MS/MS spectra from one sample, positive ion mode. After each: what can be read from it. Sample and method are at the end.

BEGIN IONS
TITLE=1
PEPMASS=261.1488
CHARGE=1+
131.086 5 C10H11+
135.080 6 C9H11O+
145.065 10 C10H9O+
145.101 5 C11H13+
149.096 12 C10H13O+
159.081 8 C11H11O+
159.117 6 C12H15+
177.091 25 C11H13O2+
187.112 21 C13H15O+
201.128 14 C14H17O+
205.086 52 C12H13O3+
219.138 5 C14H19O2+
243.139 6 C16H19O2+
261.149 100 C16H21O3+ (precursor)
END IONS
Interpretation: Composition C16H21O3+; not identified further. Elutes at 8.7 min.

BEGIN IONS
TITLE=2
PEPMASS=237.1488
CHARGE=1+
121.101 5 C9H13+
131.086 4 C10H11+
133.101 3
159.117 52 C12H15+
177.128 13 C12H17O+
187.112 3 C13H15O+
205.123 100 C13H17O2+
219.138 6 C14H19O2+
237.149 6 C14H21O3+ (precursor)
END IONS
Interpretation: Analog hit: Methyl jasmonate | CCC=CCC1C(=O)CCC1CC(=O)OC | [M+H]+ | delta +12.0000 | +C. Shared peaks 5, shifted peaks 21. So [M+H]+ of C14H20O3. The scaffold is a hypothesis. Elutes at 8.7 min.

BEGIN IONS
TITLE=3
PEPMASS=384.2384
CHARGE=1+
81.070 62 C6H9+
91.054 100 C7H7+
93.070 77 C7H9+
105.070 66 C8H9+
117.070 94 C9H9+
119.086 76 C9H11+
131.086 97 C10H11+
133.101 68
143.086 66 C11H11+
145.101 63 C11H13+
157.101 63 C12H13+
159.117 67 C12H15+
173.133 62 C13H17+
183.117 66 C14H15+
END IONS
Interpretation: C20H34NO6+; most likely C20H30O6 as [M+NH4]+. No structure assigned. Elutes at 8.7 min.

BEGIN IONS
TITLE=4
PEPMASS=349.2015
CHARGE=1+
81.070 39 C6H9+
93.070 36 C7H9+
95.086 46 C7H11+
97.065 45 C6H9O+
105.070 37 C8H9+
113.096 49 C7H13O+
119.086 38 C9H11+
131.086 37 C10H11+
133.101 40
145.101 40 C11H13+
155.107 93 C9H15O2+
271.170 36 C18H23O2+
331.191 61 C20H27O4+
349.201 100 C20H29O5+ (precursor)
END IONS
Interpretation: Composition C20H29O5+; not identified further. Elutes at 8.7 min.

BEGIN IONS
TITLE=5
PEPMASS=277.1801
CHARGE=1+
81.070 21 C6H9+
93.070 14 C7H9+
111.044 16 C6H7O2+
119.086 15 C9H11+
121.101 13 C9H13+
137.060 100 C8H9O2+
157.101 14 C12H13+
161.096 16 C11H13O+
171.138 25 C10H19O2+
203.107 15 C13H15O2+
217.123 17 C14H17O2+
245.118 14
259.169 14 C17H23O2+
277.180 39 C17H25O3+ (precursor)
END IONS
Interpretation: Composition C17H25O3+; not identified further. Elutes at 8.7 min.

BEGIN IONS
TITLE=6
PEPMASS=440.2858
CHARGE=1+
81.070 7 C6H9+
83.086 11 C6H11+
89.060 20 C4H9O2+
97.101 37 C7H13+
107.086 9 C8H11+
117.055 63 C5H9O3+
125.096 67 C8H13O+
133.086 19
139.112 6 C9H15O+
157.123 100 C9H17O2+
169.123 14 C10H17O2+
239.149 13 C10H23O6+
267.144 27 C11H23O7+
391.173 7
END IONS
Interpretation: C20H42NO9+; most likely C20H38O9 as [M+NH4]+. No structure assigned. Elutes at 8.8 min.

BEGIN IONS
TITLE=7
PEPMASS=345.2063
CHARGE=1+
81.070 7 C6H9+
105.070 13 C8H9+
121.101 10 C9H13+
123.081 7 C8H11O+
133.065 8 C9H9O+
133.101 8
137.096 8 C9H13O+
161.096 8 C11H13O+
165.091 100 C10H13O2+
231.215 14
257.117 8 C16H17O3+
313.179 9
327.195 10 C21H27O3+
345.206 94 C21H29O4+ (precursor)
END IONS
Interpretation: Composition C21H29O4+; not identified further. Elutes at 8.8 min.

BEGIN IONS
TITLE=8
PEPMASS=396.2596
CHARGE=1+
89.060 58 C4H9O2+
97.101 43 C7H13+
107.086 31 C8H11+
117.055 54 C5H9O3+
125.096 70 C8H13O+
153.127 34 C10H17O+
157.123 100 C9H17O2+
185.154 36 C11H21O2+
195.123 79 C8H19O5+
301.180 36
329.175 39
347.186 37
361.201 61
379.213 36
END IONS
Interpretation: C18H38NO8+; most likely C18H34O8 as [M+NH4]+. No structure assigned. Elutes at 8.8 min.

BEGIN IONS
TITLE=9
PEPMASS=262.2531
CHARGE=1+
81.070 14 C6H9+
93.070 11 C7H9+
95.086 18 C7H11+
105.070 14 C8H9+
107.086 19 C8H11+
109.101 7 C8H13+
119.086 12 C9H11+
121.101 12 C9H13+
124.112 10 C8H14N+
133.101 6
149.133 7 C11H17+
231.150 7
245.227 8 C18H29+
262.253 100 C18H32N+ (precursor)
END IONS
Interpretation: Composition C18H32N+; not identified further. Elutes at 8.8 min.

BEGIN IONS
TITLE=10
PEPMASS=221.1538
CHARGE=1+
105.070 5 C8H9+
119.086 7 C9H11+
121.101 56 C9H13+
123.080 34 C8H11O+
131.086 5 C10H11+
145.101 6 C11H13+
147.117 100 C11H15+
161.133 3
163.112 64 C11H15O+
165.091 46 C10H13O2+
171.117 5 C13H15+
174.104 4
189.127 76 C13H17O+
221.154 84 C14H21O2+ (precursor)
END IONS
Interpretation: Composition C14H21O2+; not identified further. Elutes at 8.8 min.

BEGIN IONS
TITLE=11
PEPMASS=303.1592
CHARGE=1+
93.070 27 C7H9+
105.070 38 C8H9+
131.086 26 C10H11+
133.101 60
143.086 53 C11H11+
145.101 31 C11H13+
157.101 30 C12H13+
197.133 56 C15H17+
213.068 36
239.144 27 C17H19O+
243.138 31 C16H19O2+
257.154 53 C17H21O2+
285.149 50 C18H21O3+
303.159 100 C18H23O4+ (precursor)
END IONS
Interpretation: Composition C18H23O4+; not identified further. Elutes at 8.9 min.

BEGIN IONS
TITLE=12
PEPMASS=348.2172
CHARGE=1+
81.070 26 C6H9+
93.070 30 C7H9+
95.086 28 C7H11+
107.086 28 C8H11+
119.086 45 C9H11+
121.101 29 C9H13+
131.086 32 C10H11+
149.096 26 C10H13O+
277.217 29 C18H29O2+
295.227 70
312.309 68
313.180 49 C20H25O3+
331.190 100 C20H27O4+
348.218 27 C20H30NO4+ (precursor)
END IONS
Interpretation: C20H30NO4+; most likely C20H26O4 as [M+NH4]+. No structure assigned. Elutes at 8.9 min.

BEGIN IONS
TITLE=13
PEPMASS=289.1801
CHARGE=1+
107.086 20 C8H11+
121.101 17 C9H13+
147.117 14 C11H15+
149.060 71 C9H9O2+
149.096 13 C10H13O+
153.091 16 C9H13O2+
161.133 29 C12H17+
171.117 21 C13H15+
189.128 50 C13H17O+
191.107 23 C12H15O2+
207.138 72 C13H19O2+
239.164 32 C14H23O3+
271.169 55 C18H23O2+
289.180 100 C18H25O3+ (precursor)
END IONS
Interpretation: Composition C18H25O3+; not identified further. Elutes at 8.9 min.

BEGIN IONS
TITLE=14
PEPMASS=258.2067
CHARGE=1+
81.070 17 C6H9+
83.085 11 C6H11+
93.070 7 C7H9+
95.085 14 C7H11+
97.101 9 C7H13+
107.085 14 C8H11+
121.101 11 C9H13+
163.148 32 C12H19+
173.132 13 C13H17+
180.174 36 C12H22N+
181.158 15 C12H21O+
198.185 6 C12H24NO+
208.169 27 C13H22NO+
226.180 100 C13H24NO2+
END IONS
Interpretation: C14H28NO3+; most likely C14H27NO3 as [M+H]+. No structure assigned. Elutes at 8.9 min.
Chance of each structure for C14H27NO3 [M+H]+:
COC(=O)CCCCCCCCCCCC(N)=O (in silico): 9%
14-amino-14-oxotetradecanoic acid, NC(=O)CCCCCCCCCCCCC(=O)O (in silico): 3%
other: 88%

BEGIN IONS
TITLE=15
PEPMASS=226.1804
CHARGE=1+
81.070 33 C6H9+
83.086 28 C6H11+
93.070 14 C7H9+
95.086 28 C7H11+
97.101 19 C7H13+
107.086 24 C8H11+
121.101 21 C9H13+
163.148 42 C12H19+
173.133 11 C13H17+
180.175 91 C12H22N+
181.159 14 C12H21O+
198.185 11
208.170 26 C13H22NO+
226.180 100 C13H24NO2+ (precursor)
END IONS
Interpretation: Level 3: related to the [M+H-H2O]+ ion of Brassylic acid, O=C(O)CCCCCCCCCCCC(=O)O, with +HN -O (-0.9840 Da). 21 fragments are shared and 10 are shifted. That gives C13H24NO2+. Likely change: O replaced by NH (such as acid to amide). Treat the relationship as a lead only. Possibly an in-source product of scan 14. Elutes at 8.9 min.

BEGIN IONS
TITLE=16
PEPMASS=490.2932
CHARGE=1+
86.097 22 C5H12N+
104.107 87 C5H14NO+
125.000 9 C2H6O4P+
184.074 100 C5H15NO4P+
472.283 7 C24H43NO6P+
490.293 14 C24H45NO7P+ (precursor)
END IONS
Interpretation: Lipid: LPC 16:3 (C24H44NO7P, [M+H]+). Elutes at 9.0 min.

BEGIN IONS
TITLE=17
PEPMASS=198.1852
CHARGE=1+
81.070 28 C6H9+
83.086 61 C6H11+
95.086 18 C7H11+
97.065 17 C6H9O+
97.101 44 C7H13+
100.076 19 C5H10NO+
107.086 28 C8H11+
111.081 17 C7H11O+
114.091 23 C6H12NO+
121.101 18 C9H13+
128.107 13 C7H14NO+
163.148 90 C12H19+
181.159 46 C12H21O+
198.185 100 C12H24NO+ (precursor)
END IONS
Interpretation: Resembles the [M+H-H2O]+ spectrum of 3-hydroxylauric acid (CCCCCCCCCC(O)CC(=O)O, m/z 199.1693); the precursor differs by +HN -O. 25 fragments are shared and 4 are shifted. Ion formula C12H24NO+. Likely change: O replaced by NH (such as acid to amide). Elutes at 9.0 min.

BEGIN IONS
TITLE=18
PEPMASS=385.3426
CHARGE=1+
102.055 4
116.071 72 C5H10NO2+
214.180 100 C12H24NO2+
325.321 7 C20H41N2O+
385.343 41 C22H45N2O3+ (precursor)
END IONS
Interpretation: C22H45N2O3+; most likely C22H44N2O3 as [M+H]+. No structure assigned. Elutes at 9.0 min.

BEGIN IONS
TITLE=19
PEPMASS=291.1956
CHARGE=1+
107.086 8 C8H11+
119.086 7 C9H11+
133.101 10
171.117 8 C13H15+
175.112 14 C12H15O+
203.143 11 C14H19O+
213.164 10 C16H21+
229.159 13 C16H21O+
231.139 15 C15H19O2+
231.174 28 C16H23O+
255.175 14 C18H23O+
259.133 7
273.185 100 C18H25O2+
291.195 45 C18H27O3+ (precursor)
END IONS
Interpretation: C18H27O3+; most likely C18H26O3 as [M+H]+. No structure assigned. Elutes at 9.0 min.

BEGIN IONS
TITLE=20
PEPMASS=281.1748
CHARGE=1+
119.086 34 C9H11+
121.101 41 C9H13+
133.101 50
149.096 40 C10H13O+
159.117 37 C12H15+
161.096 33 C11H13O+
179.107 86 C11H15O2+
207.138 35 C13H19O2+
217.159 100 C15H21O+
221.154 31 C14H21O2+
235.170 75 C15H23O2+
245.154 63 C16H21O2+
249.149 52 C15H21O3+
263.164 74 C16H23O3+
END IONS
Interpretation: C16H25O4+; most likely C16H24O4 as [M+H]+. No structure assigned. Elutes at 9.0 min.

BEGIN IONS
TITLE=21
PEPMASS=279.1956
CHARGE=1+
145.101 23 C11H13+
149.024 9
159.117 24 C12H15+
173.133 10 C13H17+
191.107 17 C12H15O2+
201.128 10 C14H17O+
201.164 22 C15H21+
205.123 15 C13H17O2+
205.159 14 C14H21O+
219.138 13 C14H19O2+
247.133 10
247.170 100 C16H23O2+
261.149 15
279.196 13 C17H27O3+ (precursor)
END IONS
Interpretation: Composition C17H27O3+; not identified further. Elutes at 9.1 min.

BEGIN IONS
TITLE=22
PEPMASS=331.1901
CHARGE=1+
81.070 32 C6H9+
95.086 47 C7H11+
105.070 26 C8H9+
107.086 23 C8H11+
119.086 23 C9H11+
123.081 83 C8H11O+
145.101 20 C11H13+
151.076 100 C9H11O2+
161.096 27 C11H13O+
185.097 22 C13H13O+
203.107 25 C13H15O2+
295.170 22 C20H23O2+
313.180 34 C20H25O3+
331.190 64 C20H27O4+ (precursor)
END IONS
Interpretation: Composition C20H27O4+; not identified further. Elutes at 9.1 min.

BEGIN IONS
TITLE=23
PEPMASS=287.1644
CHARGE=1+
83.049 48 C5H7O+
107.086 6 C8H11+
137.096 18 C9H13O+
149.060 86 C9H9O2+
177.091 7 C11H13O2+
189.091 8 C12H13O2+
203.107 21 C13H15O2+
205.123 11 C13H17O2+
227.143 8 C16H19O+
229.122 7 C15H17O2+
231.102 10 C14H15O3+
245.154 28 C16H21O2+
269.154 13 C18H21O2+
287.165 100 C18H23O3+ (precursor)
END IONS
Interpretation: Composition C18H23O3+; not identified further. Elutes at 9.1 min.

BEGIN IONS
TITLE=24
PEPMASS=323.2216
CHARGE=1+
91.054 36 C7H7+
93.070 24 C7H9+
105.070 30 C8H9+
119.086 38 C9H11+
121.101 48 C9H13+
131.086 30 C10H11+
133.101 100
135.117 31 C10H15+
145.101 28 C11H13+
147.117 65 C11H15+
171.117 29 C13H15+
213.164 71 C16H21+
231.174 74 C16H23O+
323.222 40 C19H31O4+ (precursor)
END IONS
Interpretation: Composition C19H31O4+; not identified further. Elutes at 9.1 min.

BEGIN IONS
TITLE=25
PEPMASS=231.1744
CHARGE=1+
81.070 6 C6H9+
91.054 12 C7H7+
105.070 18 C8H9+
119.086 12 C9H11+
121.101 8 C9H13+
131.086 16 C10H11+
133.101 27
145.101 14 C11H13+
147.117 29 C11H15+
157.101 8 C12H13+
171.117 15 C13H15+
185.133 6 C14H17+
213.164 47 C16H21+
231.175 100 C16H23O+ (precursor)
END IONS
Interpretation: Composition C16H23O+; not identified further. Elutes at 9.1 min.

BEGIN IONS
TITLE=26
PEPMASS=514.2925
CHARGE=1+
86.097 25 C5H12N+
104.107 72 C5H14NO+
125.000 11 C2H6O4P+
184.074 100 C5H15NO4P+
496.283 4 C26H43NO6P+
514.294 8 C26H45NO7P+ (precursor)
END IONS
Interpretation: [M+H]+ of LPC 18:5, C26H44NO7P (rule-based lipid annotation). Double-bond position and branching are not determined. Elutes at 9.2 min.

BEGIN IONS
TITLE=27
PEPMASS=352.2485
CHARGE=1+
91.054 31 C7H7+
105.070 28 C8H9+
117.070 26 C9H9+
119.086 45 C9H11+
131.086 28 C10H11+
143.086 24 C11H11+
145.101 60 C11H13+
159.117 27 C12H15+
169.101 50 C13H13+
183.117 26 C14H15+
185.133 25 C14H17+
187.112 58 C13H15O+
205.123 100 C13H17O2+
299.201 33 C20H27O2+
END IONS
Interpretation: C20H34NO4+; most likely C20H30O4 as [M+NH4]+. No structure assigned. Elutes at 9.2 min.

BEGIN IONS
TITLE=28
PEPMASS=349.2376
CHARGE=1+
81.070 65 C6H9+
93.070 65 C7H9+
95.086 88 C7H11+
97.065 76 C6H9O+
105.070 68 C8H9+
107.086 92 C8H11+
119.086 100 C9H11+
131.086 80 C10H11+
133.101 76
135.081 66 C9H11O+
145.101 86 C11H13+
299.201 76 C20H27O2+
331.191 81
332.194 66
END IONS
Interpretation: Composition C21H33O4+; not identified further. Elutes at 9.2 min.

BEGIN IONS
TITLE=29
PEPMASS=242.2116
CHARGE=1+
81.070 14 C6H9+
83.086 9 C6H11+
93.070 8 C7H9+
95.086 22 C7H11+
107.086 4 C8H11+
109.101 14 C8H13+
119.086 6 C9H11+
133.101 8
147.117 5 C11H15+
175.148 13 C13H19+
193.159 5 C13H21O+
210.186 26 C13H24NO+
225.185 9 C14H25O2+
242.212 100 C14H28NO2+ (precursor)
END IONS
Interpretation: Composition C14H28NO2+; not identified further. Elutes at 9.2 min.

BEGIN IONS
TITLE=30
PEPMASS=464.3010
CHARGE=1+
106.050 55 C3H8NO3+
107.086 66 C8H11+
109.101 100 C8H13+
121.101 81 C9H13+
133.101 47
135.117 95 C10H15+
147.117 51 C11H15+
151.112 82 C10H15O+
159.117 60 C12H15+
171.117 56 C13H15+
173.133 44 C13H17+
185.133 58 C14H17+
428.280 75 C26H38NO4+
446.291 50 C26H40NO5+
END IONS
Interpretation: Composition C26H42NO6+; not identified further. Elutes at 9.2 min.

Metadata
Source given for the study: Ocean Environmental Samples
Mass spectrometer: Q Exactive
Run details: method: Q Exactive
Study: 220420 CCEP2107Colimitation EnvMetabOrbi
